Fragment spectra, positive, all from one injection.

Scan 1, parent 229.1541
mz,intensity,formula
70.065,9,C4H8N+
86.096,59,C5H12N+
113.964,7,
116.071,100,C5H10NO2+
154.982,11,
164.984,30,
182.081,6,
188.000,9,
192.065,7,
199.008,17,
209.060,26,
210.076,26,
211.079,8,
229.154,6,C11H21N2O3+ (precursor)
Identity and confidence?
Ion C11H21N2O3+, likely [M+H]+ of C11H20N2O3; structure open. Class: Carboxylic acids and derivatives. Estimated probability 0.98. Retention time: 2.6 min.
Structure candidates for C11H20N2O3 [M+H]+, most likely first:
  Leucylproline, CC(C)CC(N)C(=O)N1CCCC1C(=O)O: 0.18
  H-Ile-Pro-OH, CCC(C)C(N)C(=O)N1CCCC1C(=O)O: 0.12
  other: 0.70

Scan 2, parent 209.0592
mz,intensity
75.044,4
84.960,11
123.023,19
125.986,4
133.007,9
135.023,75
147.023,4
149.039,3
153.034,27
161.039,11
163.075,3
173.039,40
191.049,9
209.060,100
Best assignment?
Tentative composition C14H9O2+. Estimated probability 0.73. Retention time: 2.7 min.

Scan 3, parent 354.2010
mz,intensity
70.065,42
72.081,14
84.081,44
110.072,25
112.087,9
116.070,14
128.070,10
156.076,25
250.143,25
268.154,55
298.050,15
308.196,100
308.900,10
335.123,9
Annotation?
Not annotated. Retention time: 2.6 min.

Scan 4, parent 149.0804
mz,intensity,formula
57.034,100,C3H5O+
59.049,12,C3H7O+
75.044,77,C3H7O2+
84.015,15,
87.044,35,C4H7O2+
93.070,11,
97.008,29,
107.960,11,
120.024,15,
121.028,10,
130.008,19,
131.049,17,
131.070,29,C6H11O3+
149.082,22,C6H13O4+ (precursor)
Annotation?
Ion formula C6H13O4+; adduct and structure open. Estimated probability 0.99. Retention time: 2.7 min.

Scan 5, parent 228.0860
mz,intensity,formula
113.964,14,
136.076,9,C8H10NO+
140.071,8,C7H10NO2+
150.055,10,C8H8NO2+
164.070,13,C9H10NO2+
164.984,16,
166.087,10,C9H12NO2+
168.065,100,C8H10NO3+
182.081,34,C9H12NO3+
192.066,15,C10H10NO3+
199.008,9,
210.040,11,
210.076,32,C10H12NO4+
228.087,50,C10H14NO5+ (precursor)
Identity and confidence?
Ion C10H14NO5+, likely [M+H]+ of C10H13NO5; structure open. Estimated probability 0.92. Retention time: 2.6 min.

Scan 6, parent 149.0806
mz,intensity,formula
57.034,100,C3H5O+
59.049,10,C3H7O+
75.044,78,C3H7O2+
84.015,14,
84.044,9,
87.044,32,C4H7O2+
93.020,9,
97.007,22,
101.059,10,C5H9O2+
120.023,11,
130.008,15,
131.049,11,
131.070,21,C6H11O3+
149.081,24,C6H13O4+ (precursor)
Best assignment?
Ion formula C6H13O4+; adduct and structure open. Estimated probability 0.99. Retention time: 2.6 min.

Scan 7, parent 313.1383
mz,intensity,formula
149.071,11,C8H9N2O+
190.086,7,C11H12NO2+
192.102,17,C11H14NO2+
208.097,29,C11H14NO3+
210.112,11,C11H16NO3+
217.097,12,C12H13N2O2+
218.081,22,C12H12NO3+
232.097,6,C13H14NO3+
235.107,28,C12H15N2O3+
236.091,100,C12H14NO4+
250.107,29,C13H16NO4+
253.118,9,C12H17N2O4+
260.091,70,C14H14NO4+
278.102,63,C14H16NO5+
What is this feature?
Ion C14H21N2O6+, likely [M+H]+ of C14H20N2O6; structure open. Estimated probability 0.83. Retention time: 2.6 min.

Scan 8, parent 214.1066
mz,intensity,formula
122.060,32,C7H8NO+
131.002,4,
131.930,8,
136.076,19,C8H10NO+
140.070,100,C7H10NO2+
149.012,5,
149.940,10,
154.086,27,C8H12NO2+
164.070,7,C9H10NO2+
165.054,5,C9H9O3+
169.086,5,C9H13O3+
182.081,32,C9H12NO3+
196.097,23,C10H14NO3+
214.107,64,C10H16NO4+ (precursor)
Best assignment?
Ion formula C10H16NO4+; adduct and structure open. Estimated probability 1.00. Retention time: 2.7 min.

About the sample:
Organism or sample type: Equus quagga boehmi
Instrument: Q Exactive
Material: feces
Extract: 50% methanol
Method: LC-MS/MS, Q Exactive, DDA
Dataset: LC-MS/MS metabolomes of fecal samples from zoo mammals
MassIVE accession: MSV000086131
